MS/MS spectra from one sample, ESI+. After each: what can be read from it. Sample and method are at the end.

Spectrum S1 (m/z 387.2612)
55.0548 2
70.0656 8 [C4H8N+]
72.0812 100 [C4H10N+]
73.0845 4
84.0447 3
84.0810 4 [C5H10N+]
86.0967 14 [C5H12N+]
102.0552 3
129.1028 4 [C6H13N2O+]
132.1025 2
144.0814 3
171.1496 50 [C9H19N2O+]
172.1529 6
187.1081 6 [C8H15N2O3+]
189.1241 44 [C8H17N2O3+]
190.1278 3
199.1449 34 [C10H19N2O2+]
200.1484 4
229.1551 4
233.1502 2
253.1918 2
298.2131 5 [C15H28N3O3+]
Interpretation: C18H35N4O5+; most likely C18H34N4O5 as [M+H]+. No structure assigned. (p = 0.98). RT = 1.4 min.
Possible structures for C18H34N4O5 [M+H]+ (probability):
- CC(NC(=O)C(NC(=O)C(NC(=O)C(N)C(C)C)C(C)C)C(C)C)C(=O)O (in silico), p=14%
- other, p=86%

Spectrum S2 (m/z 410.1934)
70.0656 12 [C4H8N+]
72.0812 100 [C4H10N+]
84.0447 12 [C4H6NO+]
84.0811 14 [C5H10N+]
86.0967 7 [C5H12N+]
102.0554 19 [C4H8NO2+]
116.0712 8 [C5H10NO2+]
120.0813 11 [C8H10N+]
136.0761 20 [C8H10NO+]
143.1182 7 [C7H15N2O+]
144.0812 16 [C10H10N+]
165.0550 9 [C9H9O3+]
166.0867 9 [C9H12NO2+]
182.0818 9 [C9H12NO3+]
201.1243 65 [C9H17N2O3+]
202.1281 9
213.1239 7 [C10H17N2O3+]
216.0987 9 [C8H14N3O4+]
229.1188 48 [C10H17N2O4+]
230.1219 10
247.1083 13 [C13H15N2O3+]
293.1143 13 [C14H17N2O5+]
Interpretation: C19H28N3O7+; most likely C19H27N3O7 as [M+H]+. No structure assigned. (p = 0.96). RT = 1.5 min.
Possible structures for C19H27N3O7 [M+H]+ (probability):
- Val-Glu-Tyr, CC(C)C(N)C(=O)NC(CCC(=O)O)C(=O)NC(Cc1ccc(O)cc1)C(=O)O, p=48%
- Glu-Val-Tyr, CC(C)C(NC(=O)C(N)CCC(=O)O)C(=O)NC(Cc1ccc(O)cc1)C(=O)O, p=8%
- other, p=44%

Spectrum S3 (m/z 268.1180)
55.0548 18 [C4H7+]
70.0655 24 [C4H8N+]
84.0810 20 [C5H10N+]
86.0603 13 [C4H8NO+]
86.0966 18 [C5H12N+]
95.0605 10
96.0446 31 [C5H6NO+]
101.0600 29 [C5H9O2+]
109.0764 16
110.0716 12
120.0659 16 [C4H10NO3+]
120.0812 72 [C8H10N+]
121.0845 14
122.0718 20
151.0758 12 [C9H11O2+]
160.0761 19 [C10H10NO+]
168.0661 14 [C8H10NO3+]
176.1076 10 [C11H14NO+]
196.0980 17 [C10H14NO3+]
250.1081 27 [C13H16NO4+]
251.1394 10
268.1179 100 [C13H18NO5+ (precursor)]
Interpretation: C13H18NO5+; most likely C13H17NO5 as [M+H]+. No structure assigned. (p = 0.83). RT = 1.5 min

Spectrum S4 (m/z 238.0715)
86.0968 8
107.0495 7 [C7H7O+]
120.0812 40 [C8H10N+]
136.0765 5 [C8H10NO+]
138.0920 4 [C8H12NO+]
146.0605 56 [C9H8NO+]
147.0640 6
152.0711 15 [C8H10NO2+]
164.0709 22 [C9H10NO2+]
174.0554 17 [C10H8NO2+]
179.1183 5
185.9019 5
192.0662 100 [C10H10NO3+]
192.1025 6
193.0698 13
193.0983 7
193.9308 5
211.1085 5
215.9121 4
220.0609 6 [C11H10NO4+]
221.0922 8
238.0713 8 [C11H12NO5+ (precursor)]
Interpretation: C11H12NO5+; most likely C11H11NO5 as [M+H]+. No structure assigned. (p = 0.97). RT = 1.6 min.
Possible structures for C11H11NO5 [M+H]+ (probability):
- N-(carboxycarbonyl)-phenylalanine, O=C(O)C(=O)NC(Cc1ccccc1)C(=O)O, p=46%
- other, p=54%

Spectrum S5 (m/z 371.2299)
70.0656 63 [C4H8N+]
71.0689 6
72.0812 5 [C4H10N+]
81.0338 2
84.0445 2
84.0810 14 [C5H10N+]
86.0966 23 [C5H12N+]
110.0717 2
116.0709 4
129.1027 18 [C6H13N2O+]
130.0868 2
144.0812 4
157.1338 15 [C8H17N2O+]
172.8836 2
185.1295 3
187.1083 100 [C8H15N2O3+]
188.1119 9
197.1655 2
201.1237 2
229.1555 3
245.1859 2
327.0688 2
Interpretation: C17H31N4O5+; most likely C17H30N4O5 as [M+H]+. No structure assigned. (p = 0.98). RT = 1.4 min

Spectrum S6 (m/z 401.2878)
60.0562 9
70.0656 100 [C4H8N+]
72.0812 35 [C4H10N+]
86.0967 54 [C5H12N+]
110.0716 25 [C5H8N3+]
112.0873 10 [C5H10N3+]
140.0823 9 [C6H10N3O+]
143.1185 12 [C7H15N2O+]
157.1087 13 [C6H13N4O+]
175.1197 7 [C6H15N4O2+]
183.1499 15 [C10H19N2O+]
186.1245 7 [C8H16N3O2+]
187.1085 72 [C8H15N2O3+]
187.1450 15 [C9H19N2O2+]
209.1409 17 [C10H17N4O+]
217.1189 14 [C9H17N2O4+]
225.1716 32 [C11H21N4O+]
237.1347 10
270.1928 8 [C12H24N5O2+]
271.1771 10 [C12H23N4O3+]
288.2037 32 [C12H26N5O3+]
401.2882 80 [C18H37N6O4+ (precursor)]
Interpretation: C18H37N6O4+; most likely C18H36N6O4 as [M+H]+. No structure assigned. (p = 0.97). RT = 1.5 min

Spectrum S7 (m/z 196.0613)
70.0656 15
83.0608 14
84.0811 12
98.0604 12 [C5H8NO+]
110.0603 21 [C6H8NO+]
122.0605 12 [C7H8NO+]
136.0398 100 [C7H6NO2+]
136.0762 41
150.0555 25 [C8H8NO2+]
150.0919 18
151.0872 15
152.0712 22 [C8H10NO2+]
153.1027 28
154.0502 98 [C7H8NO3+]
154.0866 23
155.0539 14
168.0662 11 [C8H10NO3+]
172.9530 18
178.0505 45 [C9H8NO3+]
178.0871 14
179.0820 22
196.0614 48 [C9H10NO4+ (precursor)]
Interpretation: C9H10NO4+; most likely C9H9NO4 as [M+H]+. No structure assigned. (p = 0.97). RT = 1.4 min.
Possible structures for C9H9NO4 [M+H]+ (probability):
- N-Acetyl Mesalazine, CC(=O)Nc1ccc(O)c(C(=O)O)c1, p=10%
- other, p=90%

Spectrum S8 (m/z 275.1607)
69.0704 6 [C5H9+]
70.0656 10 [C4H8N+]
72.0812 12 [C4H10N+]
84.0446 11 [C4H6NO+]
84.0810 50 [C5H10N+]
86.0967 100 [C5H12N+]
130.0658 9 [C9H8N+]
130.0870 8 [C6H12NO2+]
132.0812 16 [C9H10N+]
144.0661 35 [C6H10NO3+]
144.0813 24 [C10H10N+]
146.0606 8 [C9H8NO+]
159.0921 47 [C10H11N2+]
162.0764 69 [C6H12NO4+]
170.0603 11
188.0713 8
218.0815 17
218.1055 9
231.1133 7
257.1287 9
259.1083 37
275.1606 10 [C12H23N2O5+ (precursor)]
Interpretation: C12H23N2O5+; most likely C12H22N2O5 as [M+H]+. No structure assigned. Class: Carboxylic acids and derivatives. (p = 0.95). RT = 1.4 min

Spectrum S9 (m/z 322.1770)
55.0548 7 [C4H7+]
70.0655 12 [C4H8N+]
72.0812 67 [C4H10N+]
84.0447 7 [C4H6NO+]
84.0810 28 [C5H10N+]
86.0967 16 [C5H12N+]
110.0716 7 [C5H8N3+]
111.0444 10 [C6H7O2+]
120.0812 100 [C8H10N+]
128.0532 18
129.1026 8 [C6H13N2O+]
130.0864 17 [C6H12NO2+]
131.0820 26 [C5H11N2O2+]
146.0638 16
159.0768 11 [C6H11N2O3+]
166.0866 16 [C9H12NO2+]
219.1494 43 [C13H19N2O+]
223.1082 30 [C11H15N2O3+]
225.1216 7
237.1241 14 [C12H17N2O3+]
247.1449 13 [C14H19N2O2+]
322.1753 22 [C16H24N3O4+ (precursor)]
Interpretation: C16H24N3O4+; most likely C16H23N3O4 as [M+H]+. No structure assigned. (p = 0.97). RT = 1.5 min.
Possible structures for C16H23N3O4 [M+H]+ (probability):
- Val-Phe-Gly, CC(C)C(N)C(=O)NC(Cc1ccccc1)C(=O)NCC(=O)O, p=24%
- other, p=76%

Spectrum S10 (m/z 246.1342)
70.0655 24 [C4H8N+]
72.0812 17 [C4H10N+]
81.0338 46 [C5H5O+]
84.0811 36 [C5H10N+]
86.0967 100 [C5H12N+]
88.0218 67
100.0759 26 [C5H10NO+]
112.0762 14 [C6H10NO+]
116.0711 15 [C5H10NO2+]
120.0812 16 [C8H10N+]
124.0874 75
128.0709 15 [C6H10NO2+]
130.0868 24 [C6H12NO2+]
132.1024 43 [C6H14NO2+]
165.0550 15 [C9H9O3+]
182.0931 15
182.1186 17 [C10H16NO2+]
188.0746 18
200.1290 80 [C10H18NO3+]
201.1063 57
202.0871 45
246.1341 32 [C11H20NO5+ (precursor)]
Interpretation: Composition C11H20NO5+; not identified further. (p = 0.98). RT = 1.4 min.
Possible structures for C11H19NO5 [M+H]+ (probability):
- 2-(4-carboxybutanoylamino)-4-methylpentanoic acid, CC(C)CC(NC(=O)CCCC(=O)O)C(=O)O, p=14%
- other, p=86%

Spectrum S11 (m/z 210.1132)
69.0703 5 [C5H9+]
70.0656 1
72.0812 6 [C4H10N+]
73.0288 3 [C3H5O2+]
73.0652 2 [C4H9O+]
96.0446 40 [C5H6NO+]
97.0480 2
120.0812 3 [C8H10N+]
122.0969 6 [C8H12N+]
126.0667 2
139.1236 1
150.0917 3 [C9H12NO+]
152.0346 3 [C7H6NO3+]
154.0616 3
165.1030 2
167.1183 2
175.0872 2
187.9174 1
193.0979 4
193.9309 2
194.0823 2 [C10H12NO3+]
210.1131 100 [C11H16NO3+ (precursor)]
Interpretation: Composition C11H16NO3+; not identified further. (p = 0.98). RT = 1.5 min

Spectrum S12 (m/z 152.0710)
79.0546 13 [C6H7+]
80.0498 85 [C5H6N+]
82.0141 11
84.0116 11
93.0702 14 [C7H9+]
100.0246 22
101.0255 17
102.0222 14
106.0655 58 [C7H8N+]
107.9603 10
108.0448 49 [C6H6NO+]
110.0091 14
110.0605 21 [C6H8NO+]
111.0444 10 [C6H7O2+]
112.0065 14
124.0763 12 [C7H10NO+]
128.0199 34
129.0206 18
130.0173 36
134.0607 19 [C8H8NO+]
142.0504 13
152.0711 100 [C8H10NO2+ (precursor)]
Interpretation: Composition C8H10NO2+; not identified further. May be an in-source fragment. (p = 0.98). RT = 1.4 min

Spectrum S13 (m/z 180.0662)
70.9422 2
72.0812 4
79.0546 3
80.0498 4
84.0811 4
106.0654 12 [C7H8N+]
108.0447 53 [C6H6NO+]
109.0481 4
111.9687 8
112.9671 2
120.0812 100
121.0652 6 [C8H9O+]
121.0845 10
131.0496 3
134.0605 20 [C8H8NO+]
135.0638 2
136.0762 2
139.9638 3
152.0710 26 [C8H10NO2+]
153.0741 3
166.0740 2
180.0662 3 [C9H10NO3+ (precursor)]
Interpretation: Composition C9H10NO3+; not identified further. (p = 0.99). RT = 1.4 min.
Possible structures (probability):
- 2-[2-formyl-5-(hydroxymethyl)pyrrol-1-yl]propanoic acid, CC(C(=O)O)n1c(C=O)ccc1CO as [M+H-H2O]+ (in silico), p=12%
- CC1C(=O)OCc2ccc(C=O)n21 as [M+H]+, p=8%
- other, p=80%

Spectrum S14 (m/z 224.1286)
55.0548 12 [C4H7+]
83.0494 4 [C5H7O+]
84.0810 5 [C5H10N+]
93.0700 4 [C7H9+]
101.0600 16 [C5H9O2+]
113.9640 4
120.0811 4 [C8H10N+]
121.0652 4 [C8H9O+]
124.0761 53 [C7H10NO+]
126.0555 15 [C6H8NO2+]
134.0969 14 [C9H12N+]
137.9646 6
155.9749 10
161.1075 20
165.0550 9 [C9H9O3+]
177.9568 4
178.0867 6 [C10H12NO2+]
200.9728 7
206.0820 4
207.0769 4
208.0971 5 [C11H14NO3+]
224.1286 100 [C12H18NO3+ (precursor)]
Interpretation: Composition C12H18NO3+; not identified further. (p = 0.99). RT = 1.5 min

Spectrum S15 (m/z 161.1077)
117.0702 1
144.0813 100 [C10H10N+]
145.0845 12
Interpretation: C10H13N2+; most likely C10H12N2 as [M+H]+. No structure assigned. (p = 0.97). RT = 1.4 min.
Possible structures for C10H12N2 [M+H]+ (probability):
- Tryptamine, NCCc1c[nH]c2ccccc12, p=20%
- other, p=80%

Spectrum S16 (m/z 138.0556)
54.9475 6
55.9350 6
70.9423 9
79.0546 5 [C6H7+]
88.9526 8
91.0545 5
93.0701 7
94.0653 7 [C6H8N+]
95.0494 6 [C6H7O+]
96.0446 36 [C5H6NO+]
110.0604 6 [C6H8NO+]
111.0446 7 [C6H7O2+]
111.9687 47
112.0397 7 [C5H6NO2+]
113.9641 10
116.9666 11
121.0401 14
121.0653 6
124.0398 65 [C6H6NO2+]
125.0434 6
128.9514 13
138.0555 100 [C7H8NO2+ (precursor)]
Interpretation: Composition C7H8NO2+; not identified further. (p = 0.91). RT = 1.6 min

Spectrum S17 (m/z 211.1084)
70.0655 12 [C4H8N+]
72.0812 98 [C4H10N+]
96.0446 32 [C5H6NO+]
108.0445 10 [C6H6NO+]
120.0812 26 [C8H10N+]
122.0240 13 [C6H4NO2+]
122.0968 100 [C8H12N+]
126.0665 12
139.1235 28 [C8H15N2+]
147.0921 16 [C9H11N2+]
148.0760 10 [C9H10NO+]
150.0917 40 [C9H12NO+]
152.0346 45 [C7H6NO3+]
154.0615 27
165.1027 40 [C9H13N2O+]
166.0865 10 [C9H12NO2+]
167.1182 27 [C9H15N2O+]
175.0871 20 [C10H11N2O+]
193.0979 49 [C10H13N2O2+]
193.9305 12
194.0819 24 [C10H12NO3+]
211.1082 81 [C10H15N2O3+ (precursor)]
Interpretation: C10H15N2O3+; most likely C10H14N2O3 as [M+H]+. No structure assigned. (p = 0.86). RT = 1.4 min.
Possible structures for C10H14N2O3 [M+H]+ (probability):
- NCCCCn1c(C=O)ccc1C(=O)O (in silico), p=10%
- other, p=90%

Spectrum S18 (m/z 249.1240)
70.0656 12 [C4H8N+]
84.0811 9 [C5H10N+]
86.0967 21 [C5H12N+]
101.0599 10 [C5H9O2+]
104.0530 12
131.0609 9 [C8H7N2+]
137.0603 53 [C8H9O2+]
138.0532 12
144.0815 17 [C10H10N+]
155.0706 22 [C8H11O3+]
158.0969 33 [C11H12N+]
168.0812 12 [C12H10N+]
172.0761 16 [C11H10NO+]
173.0811 16
188.0712 11 [C11H10NO2+]
204.1025 9 [C12H14NO2+]
214.0869 24 [C13H12NO2+]
231.1133 100 [C13H15N2O2+]
232.0975 51 [C13H14NO3+]
232.1161 20
233.0843 24
249.1239 83 [C13H17N2O3+ (precursor)]
Interpretation: Composition C13H17N2O3+; not identified further. (p = 0.97). RT = 1.3 min

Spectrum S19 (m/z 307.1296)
70.0656 8 [C4H8N+]
72.0811 6 [C4H10N+]
84.0810 18 [C5H10N+]
86.0967 11 [C5H12N+]
110.0603 4 [C6H8NO+]
114.0917 11 [C6H12NO+]
116.0708 4 [C5H10NO2+]
120.0811 4 [C8H10N+]
129.1025 6 [C6H13N2O+]
130.0867 12 [C6H12NO2+]
144.0660 7 [C6H10NO3+]
184.0759 4 [C12H10NO+]
213.0783 4
230.1055 62 [C13H14N2O2+•]
231.1084 6
248.1160 56 [C13H16N2O3+•]
249.1195 8
274.0950 4
289.1187 23 [C15H17N2O4+]
290.1223 4
292.1053 5
307.1291 100 [C15H19N2O5+ (precursor)]
Interpretation: Tentative composition C15H19N2O5+. (p = 0.82). RT = 1.5 min

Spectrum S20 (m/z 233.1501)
56.0500 11 [C3H6N+]
58.0657 8 [C3H8N+]
72.0812 6 [C4H10N+]
74.0604 100 [C3H8NO+]
81.0338 10 [C5H5O+]
84.0447 4
84.0811 25 [C5H10N+]
86.0967 23 [C5H12N+]
90.0551 18 [C3H8NO2+]
114.0666 6
120.0811 11 [C8H10N+]
132.1024 31 [C6H14NO2+]
169.1340 4
170.9146 5
187.1447 16 [C9H19N2O2+]
188.0713 6
188.9254 5
193.9309 31
198.1132 5 [C10H16NO3+]
211.9411 10
216.1238 5 [C10H18NO4+]
233.1487 12 [C10H21N2O4+ (precursor)]
Interpretation: C10H21N2O4+; most likely C10H20N2O4 as [M+H]+. No structure assigned. Class: Carboxylic acids and derivatives. (p = 0.99). RT = 1.4 min.
Possible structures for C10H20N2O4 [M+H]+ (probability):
- Thr-Ile, CCC(C)C(NC(=O)C(N)C(C)O)C(=O)O, p=7%
- Threonylleucine, CC(C)CC(NC(=O)C(N)C(C)O)C(=O)O, p=4%
- other, p=89%

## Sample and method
Sample origin: Homo sapiens
Acquired on: Q Exactive
Preparation in this study: Feces extracted with methanol-water (1:1), sulfadimethoxine internal standard; reverse phase C18 LC, Q Exactive, electrospray positive mode.
Sample: material: feces; material form: lyophilized; treatment: omnivore diet; method: Q Exactive, C18 reverse phase, positive mode; extract: methanol-water (1:1)
Title: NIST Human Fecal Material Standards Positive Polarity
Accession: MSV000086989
